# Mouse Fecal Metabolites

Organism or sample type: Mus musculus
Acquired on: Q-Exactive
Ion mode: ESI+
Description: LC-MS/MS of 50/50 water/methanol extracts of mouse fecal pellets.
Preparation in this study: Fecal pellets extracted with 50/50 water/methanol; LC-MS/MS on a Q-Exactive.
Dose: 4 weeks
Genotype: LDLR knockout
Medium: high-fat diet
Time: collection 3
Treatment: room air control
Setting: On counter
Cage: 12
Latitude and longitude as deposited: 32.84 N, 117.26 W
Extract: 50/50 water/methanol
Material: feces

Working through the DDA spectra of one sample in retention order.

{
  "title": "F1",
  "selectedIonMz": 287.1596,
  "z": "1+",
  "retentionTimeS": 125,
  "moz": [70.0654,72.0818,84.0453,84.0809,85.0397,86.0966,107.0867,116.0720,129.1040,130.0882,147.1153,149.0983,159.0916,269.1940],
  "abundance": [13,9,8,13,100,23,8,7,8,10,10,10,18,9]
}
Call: Composition C13H23N2O5+; not identified further.
Annotated peaks: 159.0916: C10H11N2+ (C3H12O5 lost); 107.0867: C8H11+ (C5H12N2O5 lost); 86.0966: C5H12N+; 85.0397: C3H5N2O+; 84.0809: C5H10N+; 84.0453: C4H6NO+; 72.0818: C4H10N+; 70.0654: C4H8N+

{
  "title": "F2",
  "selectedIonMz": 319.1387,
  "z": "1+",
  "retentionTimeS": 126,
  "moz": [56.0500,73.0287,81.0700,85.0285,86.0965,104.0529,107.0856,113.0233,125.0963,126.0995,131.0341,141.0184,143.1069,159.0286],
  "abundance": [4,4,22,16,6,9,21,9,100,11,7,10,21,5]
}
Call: Composition C14H23O8+; not identified further.
Annotated peaks: 159.0286: C6H7O5+ (C8H16O3 lost); 143.1069: C8H15O2+ (C6H8O6 lost); 141.0184: C6H5O4+ (C8H18O4 lost); 131.0341: C5H7O4+ (C9H16O4 lost); 125.0963: C8H13O+ (C6H10O7 lost); 113.0233: C5H5O3+; 107.0856: C8H11+; 85.0285: C4H5O2+; 81.0700: C6H9+

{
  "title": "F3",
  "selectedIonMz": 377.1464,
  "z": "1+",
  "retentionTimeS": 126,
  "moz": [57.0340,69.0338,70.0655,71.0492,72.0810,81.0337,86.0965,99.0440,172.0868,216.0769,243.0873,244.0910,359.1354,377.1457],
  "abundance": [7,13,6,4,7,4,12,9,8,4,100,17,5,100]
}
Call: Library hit: Riboflavin; C17H20N4O6; [M+H]+; O=c1nc2n(CC(O)C(O)C(O)CO)c3cc(C)c(C)cc3nc-2c(=O)[nH]1.
Annotated peaks: 377.1457: C17H21N4O6+ precursor; 359.1354: C17H19N4O5+ (H2O lost); 216.0769: C11H10N3O2+ (C6H11NO4 lost); 172.0868: C10H10N3+; 99.0440: C5H7O2+; 81.0337: C5H5O+; 71.0492: C4H7O+; 69.0338: C4H5O+; 57.0340: C3H5O+

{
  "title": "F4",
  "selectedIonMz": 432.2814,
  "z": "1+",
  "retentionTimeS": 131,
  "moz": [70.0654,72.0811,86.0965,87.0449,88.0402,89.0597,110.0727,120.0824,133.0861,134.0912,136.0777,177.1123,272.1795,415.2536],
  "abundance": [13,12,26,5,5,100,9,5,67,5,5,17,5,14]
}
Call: Composition C18H42NO10+; not identified further. Likely class: Organooxygen compounds.
Annotated peaks: 415.2536: C18H39O10+ (NH3 lost); 177.1123: C8H17O4+; 133.0861: C6H13O3+; 89.0597: C4H9O2+; 87.0449: C4H7O2+

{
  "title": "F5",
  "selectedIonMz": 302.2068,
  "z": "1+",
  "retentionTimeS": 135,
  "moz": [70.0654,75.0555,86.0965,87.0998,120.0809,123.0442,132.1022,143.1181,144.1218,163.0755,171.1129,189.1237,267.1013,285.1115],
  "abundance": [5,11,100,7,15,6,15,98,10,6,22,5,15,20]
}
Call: Ion C14H28N3O4+, likely [M+H]+ of C14H27N3O4; structure open.
Candidates for C14H27N3O4 [M+H]+, with the chance of each: 17% Gly-Ile-Ile, CCC(C)C(NC(=O)C(NC(=O)CN)C(C)CC)C(=O)O; 5% Gly-Leu-Ile, CCC(C)C(NC(=O)C(CC(C)C)NC(=O)CN)C(=O)O; 4% Gly-Ile-Leu, CCC(C)C(NC(=O)CN)C(=O)NC(CC(C)C)C(=O)O; 74% not listed
Annotated peaks: 189.1237: C8H17N2O3+ (C6H11NO lost); 171.1129: C8H15N2O2+ (C6H13NO2 lost); 163.0755: C10H11O2+ (C4H17N3O2 lost); 143.1181: C7H15N2O+ (C7H13NO3 lost); 132.1022: C6H14NO2+ (C8H14N2O2 lost); 123.0442: C7H7O2+ (C7H21N3O2 lost); 120.0809: C8H10N+ (C6H18N2O4 lost); 86.0965: C5H12N+; 75.0555: C2H7N2O+; 70.0654: C4H8N+
